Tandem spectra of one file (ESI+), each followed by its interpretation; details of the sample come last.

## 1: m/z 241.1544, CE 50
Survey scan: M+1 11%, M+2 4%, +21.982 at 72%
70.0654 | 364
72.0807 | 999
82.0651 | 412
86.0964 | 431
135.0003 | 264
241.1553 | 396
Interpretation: The ion is C12H21N2O3+. RT 1145 s.
Peak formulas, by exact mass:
70.0654 C4H8N+
72.0807 C4H10N+
82.0651 C5H8N+
86.0964 C5H12N+
241.1553 precursor

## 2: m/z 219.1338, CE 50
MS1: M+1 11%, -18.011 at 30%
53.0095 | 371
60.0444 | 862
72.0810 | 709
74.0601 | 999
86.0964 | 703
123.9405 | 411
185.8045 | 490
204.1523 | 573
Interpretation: Likely formula C9H18N2O4 ([M+H]+, ion C9H19N2O4+). Class: Carboxylic acids and derivatives. RT 1145 s.
Peak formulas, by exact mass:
60.0444 C2H6NO+
72.0810 C4H10N+
74.0601 C3H8NO+
86.0964 C5H12N+

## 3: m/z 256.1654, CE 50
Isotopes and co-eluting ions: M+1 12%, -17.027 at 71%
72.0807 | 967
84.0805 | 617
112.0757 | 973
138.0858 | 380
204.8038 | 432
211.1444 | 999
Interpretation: The ion is C12H22N3O3+. Class: Carboxylic acids and derivatives. RT 1145 s.
Peak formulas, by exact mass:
72.0807 C4H10N+
84.0805 C5H10N+
112.0757 C6H10NO+
211.1444 C11H19N2O2+ (CH3NO lost)

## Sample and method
Organism or sample type: Escherichia coli
MS platform: Thermo Orbitrap Exploris 240
Sample: material: culture supernatant; strain: clinical isolate; time: 4 h; dose: 4x MIC
Project: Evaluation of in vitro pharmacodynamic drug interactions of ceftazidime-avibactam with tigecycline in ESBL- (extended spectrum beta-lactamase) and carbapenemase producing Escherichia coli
